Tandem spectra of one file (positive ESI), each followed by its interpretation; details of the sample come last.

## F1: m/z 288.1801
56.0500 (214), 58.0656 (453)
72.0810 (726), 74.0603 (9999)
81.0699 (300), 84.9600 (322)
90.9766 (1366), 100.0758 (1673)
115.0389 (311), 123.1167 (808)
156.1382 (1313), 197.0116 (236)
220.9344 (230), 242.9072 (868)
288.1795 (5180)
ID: C14H26NO5+; most likely C14H25NO5 as [M+H]+. No structure assigned. Confidence 0.98. Elutes at 2.1 min.
Peaks: m/z 58.0656 C3H8N+; m/z 72.0810 C4H10N+; m/z 74.0603 C3H8NO+; m/z 100.0758 C5H10NO+; m/z 123.1167 C9H15+; m/z 156.1382 C9H18NO+; m/z 288.1795 precursor
Possible structures for C14H25NO5 [M+H]+ (probability): COC(=O)CCC(=O)OC1CC(C)(C)N(O)C(C)(C)C1, p=0.16; CC1(C)CC(OC(=O)CCCC(=O)O)CC(C)(C)N1O (in silico), p=0.11; CC(CC(=O)O)C(=O)OC1CC(C)(C)N(O)C(C)(C)C1, p=0.04; something else, p=0.69

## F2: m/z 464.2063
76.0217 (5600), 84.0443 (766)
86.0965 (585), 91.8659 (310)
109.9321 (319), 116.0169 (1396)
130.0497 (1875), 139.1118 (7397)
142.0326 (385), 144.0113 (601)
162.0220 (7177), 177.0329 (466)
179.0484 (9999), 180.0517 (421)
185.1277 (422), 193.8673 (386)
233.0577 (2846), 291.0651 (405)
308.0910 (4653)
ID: C19H34N3O8S+; most likely C19H33N3O8S as [M+H]+. No structure assigned. Confidence 0.99. Elutes at 2.1 min.
Peaks: m/z 76.0217 C2H6NS+; m/z 84.0443 C4H6NO+; m/z 86.0965 C5H12N+; m/z 116.0169 C4H6NOS+; m/z 130.0497 C5H8NO3+; m/z 139.1118 C9H15O+; m/z 144.0113 C5H6NO2S+; m/z 162.0220 C5H8NO3S+; m/z 185.1277 C9H17N2O2+; m/z 291.0651 C10H15N2O6S+; m/z 308.0910 C10H18N3O6S+
Possible structures for C19H33N3O8S [M+H]+ (probability): GSHNA, CCCCCC1OC(O)CC1SCC(NC(=O)CCC(N)C(=O)O)C(=O)NCC(=O)O, p=0.43; 4-hydroxynonenal glutathione, CCCCCC(O)C(CC=O)SCC(NC(=O)CCC(N)C(=O)O)C(=O)NCC(=O)O, p=0.22; CCCCCC(O)CC=C(O)NC(CCC(=O)NC(CS)C(=O)NCC(=O)O)C(=O)O, p=0.03; something else, p=0.32

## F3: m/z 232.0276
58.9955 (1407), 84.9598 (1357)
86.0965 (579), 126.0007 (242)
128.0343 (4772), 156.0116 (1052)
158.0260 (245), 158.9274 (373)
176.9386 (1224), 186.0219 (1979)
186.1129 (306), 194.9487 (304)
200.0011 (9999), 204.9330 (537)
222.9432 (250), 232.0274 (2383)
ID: Composition C8H10NO5S+; not identified further. Class: Carboxylic acids and derivatives. Confidence 0.98. Elutes at 1.8 min.
Peaks: m/z 58.9955 C2H3S+; m/z 128.0343 C5H6NO3+; m/z 156.0116 C6H6NO2S+ (loss of C2H4O3); m/z 186.0219 C7H8NO3S+ (loss of CH2O2); m/z 200.0011 C7H6NO4S+ (loss of CH4O); m/z 232.0274 precursor

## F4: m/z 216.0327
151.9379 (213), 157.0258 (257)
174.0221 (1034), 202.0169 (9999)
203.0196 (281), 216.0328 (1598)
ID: C8H10NO4S+; most likely C8H9NO4S as [M+H]+. No structure assigned. Confidence 0.99. Elutes at 2.0 min.
Peaks: m/z 174.0221 C6H8NO3S+ (loss of C2H2O); m/z 202.0169 C7H8NO4S+ (loss of CH2); m/z 216.0328 precursor

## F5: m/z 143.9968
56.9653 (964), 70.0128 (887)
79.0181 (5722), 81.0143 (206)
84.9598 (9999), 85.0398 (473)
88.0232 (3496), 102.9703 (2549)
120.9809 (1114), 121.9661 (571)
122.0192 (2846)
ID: Unassigned. Elutes at 2.2 min.

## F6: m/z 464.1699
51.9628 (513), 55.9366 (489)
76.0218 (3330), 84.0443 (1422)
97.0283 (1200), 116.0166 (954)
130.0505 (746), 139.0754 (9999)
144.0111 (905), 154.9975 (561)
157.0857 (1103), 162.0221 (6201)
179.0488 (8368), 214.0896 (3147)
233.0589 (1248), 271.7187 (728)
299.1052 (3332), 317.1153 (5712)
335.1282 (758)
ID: C18H30N3O9S+; most likely C18H29N3O9S as [M+H]+. No structure assigned. Class: Carboxylic acids and derivatives. Confidence 0.91. Elutes at 1.8 min.
Peaks: m/z 76.0218 C2H6NS+; m/z 84.0443 C4H6NO+; m/z 97.0283 C5H5O2+; m/z 116.0166 C4H6NOS+; m/z 130.0505 C5H8NO3+; m/z 139.0754 C8H11O2+; m/z 144.0111 C5H6NO2S+; m/z 157.0857 C8H13O3+; m/z 162.0221 C5H8NO3S+; m/z 214.0896 C10H16NO2S+; m/z 299.1052 C13H19N2O4S+; m/z 317.1153 C13H21N2O5S+; m/z 335.1282 C13H23N2O6S+

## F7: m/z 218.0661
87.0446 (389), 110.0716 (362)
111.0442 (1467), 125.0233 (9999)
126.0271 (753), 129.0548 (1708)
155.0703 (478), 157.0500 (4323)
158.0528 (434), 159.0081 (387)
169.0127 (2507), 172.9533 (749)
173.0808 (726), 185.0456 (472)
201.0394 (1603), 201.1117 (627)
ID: Best ion formula, uncertain: C8H12NO6+. This ion alone may not settle the call. Confidence 0.69. Elutes at 2.2 min.
Peaks: m/z 111.0442 C6H7O2+; m/z 125.0233 C6H5O3+ (loss of C2H7NO3); m/z 129.0548 C6H9O3+ (loss of C2H3NO3); m/z 157.0500 C7H9O4+ (loss of CH3NO2); m/z 169.0127 C7H5O5+ (loss of CH7NO); m/z 201.0394 C8H9O6+ (loss of NH3)

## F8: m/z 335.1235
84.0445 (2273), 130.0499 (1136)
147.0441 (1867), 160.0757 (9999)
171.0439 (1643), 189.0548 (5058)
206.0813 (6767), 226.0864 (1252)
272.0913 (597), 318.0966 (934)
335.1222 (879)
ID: C16H19N2O6+; most likely C16H18N2O6 as [M+H]+. No structure assigned. Class: Carboxylic acids and derivatives. Confidence 0.97. Elutes at 1.9 min.
Peaks: m/z 84.0445 C4H6NO+; m/z 130.0499 C5H8NO3+; m/z 147.0441 C9H7O2+; m/z 160.0757 C10H10NO+; m/z 171.0439 C11H7O2+; m/z 189.0548 C11H9O3+; m/z 206.0813 C11H12NO3+; m/z 226.0864 C14H12NO2+; m/z 272.0913 C15H14NO4+ (loss of CH5NO2); m/z 318.0966 C16H16NO6+ (loss of NH3); m/z 335.1222 precursor

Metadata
Source given for the study: environmental samples
MS platform: Q Exactive
Preparation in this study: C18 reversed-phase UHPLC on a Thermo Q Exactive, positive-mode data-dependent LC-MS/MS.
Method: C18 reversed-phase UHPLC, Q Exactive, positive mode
Project: EMP 500 Metabolomics
MassIVE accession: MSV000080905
